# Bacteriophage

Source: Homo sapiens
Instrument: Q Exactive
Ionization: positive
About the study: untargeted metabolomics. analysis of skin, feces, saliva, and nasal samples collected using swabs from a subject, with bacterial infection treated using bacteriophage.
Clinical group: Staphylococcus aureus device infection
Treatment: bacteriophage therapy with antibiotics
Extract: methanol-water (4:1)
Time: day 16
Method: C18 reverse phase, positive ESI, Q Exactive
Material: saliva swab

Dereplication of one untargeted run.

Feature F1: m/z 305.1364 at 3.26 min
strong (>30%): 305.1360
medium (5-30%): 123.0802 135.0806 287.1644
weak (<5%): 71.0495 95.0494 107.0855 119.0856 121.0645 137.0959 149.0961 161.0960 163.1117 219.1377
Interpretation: Peaks explained: 135.0806 C9H11O+, 123.0802 C8H11O+. C15H22NaO5+; most likely C15H22O5 as [M+Na]+. No structure assigned. Estimated probability 0.93.
Candidates for C15H22O5 [M+Na]+, with the chance of each: artemisinin, CC1CCC2C(C)C(=O)OC3OC4(C)CCC1C32OO4 (8%); Scirpentriol, CC1=CC2OC3C(O)C(O)C(C)(C2(CO)CC1)C31CO1 (3%); CC(C=CC1(O)C2(C)COC1(C)CC(O)C2)=CC(=O)O (3%); other (86%)

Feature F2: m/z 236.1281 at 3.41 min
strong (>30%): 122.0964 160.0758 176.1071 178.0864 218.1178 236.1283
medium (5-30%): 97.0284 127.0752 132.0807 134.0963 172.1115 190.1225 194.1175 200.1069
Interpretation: Peaks explained: 178.0864 C10H12NO2+, 176.1071 C11H14NO+. C13H18NO3+; most likely C13H17NO3 as [M+H]+. No structure assigned. Estimated probability 0.86.

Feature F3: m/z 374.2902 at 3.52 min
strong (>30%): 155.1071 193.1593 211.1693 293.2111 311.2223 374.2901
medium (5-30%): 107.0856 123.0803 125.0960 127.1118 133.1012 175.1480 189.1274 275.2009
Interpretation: Assigned ions: 311.2223 C18H31O4+, 211.1693 C13H23O2+. Level 4: C20H40NO5+.

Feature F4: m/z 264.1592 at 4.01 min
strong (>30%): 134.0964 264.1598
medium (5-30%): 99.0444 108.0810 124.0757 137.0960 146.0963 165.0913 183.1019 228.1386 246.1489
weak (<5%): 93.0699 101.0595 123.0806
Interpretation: Peaks explained: 183.1019 C10H15O3+, 165.0913 C10H13O2+, 134.0964 C9H12N+. The ion is C15H22NO3+. Estimated probability 0.99.

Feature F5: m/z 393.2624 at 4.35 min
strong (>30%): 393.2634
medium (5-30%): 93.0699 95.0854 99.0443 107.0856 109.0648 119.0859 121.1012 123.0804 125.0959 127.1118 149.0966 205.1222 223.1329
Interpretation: Fragment formulas: 205.1222 C13H17O2+, 125.0959 C8H13O+. The ion is C23H37O5+. Estimated probability 0.98.

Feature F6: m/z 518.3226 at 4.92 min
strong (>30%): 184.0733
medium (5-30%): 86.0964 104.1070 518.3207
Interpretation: Fragment formulas: 184.0733 C5H15NO4P+, 104.1070 C5H14NO+, 86.0964 C5H12N+. Lipid: LPC 18:3 (C26H48NO7P, [M+H]+).

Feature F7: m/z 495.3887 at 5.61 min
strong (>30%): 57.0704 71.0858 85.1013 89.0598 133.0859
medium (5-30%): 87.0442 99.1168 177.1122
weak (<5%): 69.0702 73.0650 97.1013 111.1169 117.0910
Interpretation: Fragment formulas: 133.0859 C6H13O3+, 89.0598 C4H9O2+. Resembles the [M+H]+ spectrum of Laureth-5 (CCCCCCCCCCCCOCCOCCOCCOCCOCCO, m/z 407.3367); the precursor differs by +C4H8O2. 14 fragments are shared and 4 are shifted. Ion C26H55O8+, neutral C26H54O8.

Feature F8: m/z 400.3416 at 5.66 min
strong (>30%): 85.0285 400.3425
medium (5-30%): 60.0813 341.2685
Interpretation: Fragment formulas: 85.0285 C4H5O2+, 60.0813 C3H10N+. The ion is C23H46NO4+. Likely class: Fatty Acyls. Estimated probability 1.00.

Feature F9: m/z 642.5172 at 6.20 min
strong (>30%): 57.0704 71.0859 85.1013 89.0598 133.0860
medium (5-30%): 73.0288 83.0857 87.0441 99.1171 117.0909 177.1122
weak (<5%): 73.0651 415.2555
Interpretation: Main product ions: 177.1122 C8H17O4+, 133.0860 C6H13O3+, 89.0598 C4H9O2+, 85.1013 C6H13+, 71.0859 C5H11+, 57.0704 C4H9+. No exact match. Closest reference: Polidocanol, CCCCCCCCCCCCOCCOCCOCCOCCOCCOCCOCCOCCOCCO ([M+NH4]+ 600.4681), shifted by +42.0470 (+C3H6). (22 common, 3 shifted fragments) Likely C33H68O10, observed as [M+NH4]+. Most simply C3H6 more (longer chain), position undetermined. Treat the relationship as a lead only.

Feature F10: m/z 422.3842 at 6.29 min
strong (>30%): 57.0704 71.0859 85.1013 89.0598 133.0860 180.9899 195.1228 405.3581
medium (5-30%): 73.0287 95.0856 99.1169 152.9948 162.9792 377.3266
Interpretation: Assigned ions: 195.1228 C8H19O5+, 71.0859 C5H11+. C23H52NO5+; most likely C23H48O5 as [M+NH4]+. No structure assigned. Likely class: Organooxygen compounds. Estimated probability 0.94.
Candidates for C23H48O5 [M+NH4]+, with the chance of each: 2-[2-[2-(2-pentadecoxyethoxy)ethoxy]ethoxy]ethanol, CCCCCCCCCCCCCCCOCCOCCOCCOCCO (62%); other (38%)

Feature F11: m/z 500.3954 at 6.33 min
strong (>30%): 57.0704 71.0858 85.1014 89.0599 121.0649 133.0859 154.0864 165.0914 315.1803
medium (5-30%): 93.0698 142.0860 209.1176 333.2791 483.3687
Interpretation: Assigned ions: 315.1803 C16H27O6+, 165.0914 C10H13O2+, 154.0864 C8H12NO2+, 121.0649 C8H9O+. The ion is C28H54NO6+. Likely class: Benzene and substituted derivatives. Estimated probability 0.96.

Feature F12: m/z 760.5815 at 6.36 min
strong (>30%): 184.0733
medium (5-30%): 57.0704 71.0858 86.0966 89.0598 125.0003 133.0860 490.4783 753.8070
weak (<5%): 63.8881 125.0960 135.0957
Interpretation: Fragment formulas: 184.0733 C5H15NO4P+, 125.0003 C2H6O4P+, 86.0966 C5H12N+, 71.0858 C5H11+. [M+H]+ of PC 34:1, C42H82NO8P (rule-based lipid annotation). Sum composition; the individual chains are not resolved.

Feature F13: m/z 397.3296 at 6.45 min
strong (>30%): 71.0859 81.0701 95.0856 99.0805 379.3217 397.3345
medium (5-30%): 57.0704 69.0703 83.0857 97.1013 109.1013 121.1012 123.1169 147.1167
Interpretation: Fragment formulas: 99.0805 C6H11O+, 95.0856 C7H11+, 71.0859 C5H11+. Best formula C24H44O4 as [M+H]+; not identified further.

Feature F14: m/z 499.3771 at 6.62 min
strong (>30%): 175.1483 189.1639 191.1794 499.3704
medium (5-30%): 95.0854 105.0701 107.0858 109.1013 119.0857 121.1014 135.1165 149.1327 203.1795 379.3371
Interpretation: Main product ions: 191.1794 C14H23+, 189.1639 C14H21+, 175.1483 C13H19+, 135.1165 C10H15+. [M+H]+ of C32H50O4. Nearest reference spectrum Ursolic acid 3-acetate, CC(=O)OC1CCC2(C)C(CCC3(C)C2CC=C2C4C(C)C(C)CCC4(C(=O)O)CCC23C)C1(C)C; the fit is partial, so an isomer is as likely. The spectrum does not separate it from Oleanolic acid 3-acetate (CC(=O)OC1CCC2(C)C(CCC3(C)C2CC=C2C4CC(C)(C)CCC4(C(=O)O)CCC23C)C1(C)C). Compound class: Prenol lipids.

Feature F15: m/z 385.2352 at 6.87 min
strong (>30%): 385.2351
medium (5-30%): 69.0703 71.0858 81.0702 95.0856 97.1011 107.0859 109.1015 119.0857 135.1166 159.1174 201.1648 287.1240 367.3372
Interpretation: Fragments: 119.0857 C9H11+, 95.0856 C7H11+, 69.0703 C5H9+. C22H34NaO4+; most likely C22H34O4 as [M+Na]+. No structure assigned. Likely class: Benzene and substituted derivatives. Estimated probability 0.91.
Candidates for C22H34O4 [M+Na]+, with the chance of each: Diheptyl phthalate, CCCCCCCOC(=O)c1ccccc1C(=O)OCCCCCCC (24%); diheptyl benzene-1,4-dicarboxylate, CCCCCCCOC(=O)c1ccc(C(=O)OCCCCCCC)cc1 (8%); bis(2-methylhexyl) benzene-1,4-dicarboxylate, CCCCC(C)COC(=O)c1ccc(C(=O)OCC(C)CCCC)cc1 (7%); bis(5-methylhexyl) benzene-1,4-dicarboxylate, CC(C)CCCCOC(=O)c1ccc(C(=O)OCCCCC(C)C)cc1 (5%); bis(5-methylhexyl) benzene-1,3-dicarboxylate, CC(C)CCCCOC(=O)c1cccc(C(=O)OCCCCC(C)C)c1 (4%); other (52%)

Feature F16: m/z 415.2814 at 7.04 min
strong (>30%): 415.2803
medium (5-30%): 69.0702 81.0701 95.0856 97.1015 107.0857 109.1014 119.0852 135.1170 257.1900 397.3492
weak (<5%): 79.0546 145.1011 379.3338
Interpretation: Peaks explained: 97.1015 C7H13+, 95.0856 C7H11+, 81.0701 C6H9+. C24H40NaO4+; most likely C24H40O4 as [M+Na]+. No structure assigned. Estimated probability 0.92.

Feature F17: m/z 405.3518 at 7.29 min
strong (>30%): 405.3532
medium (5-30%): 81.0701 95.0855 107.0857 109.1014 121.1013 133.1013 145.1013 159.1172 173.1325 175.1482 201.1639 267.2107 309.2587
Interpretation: Assigned ions: 201.1639 C15H21+, 109.1014 C8H13+, 95.0855 C7H11+. The ion is C30H45+. Estimated probability 0.94.
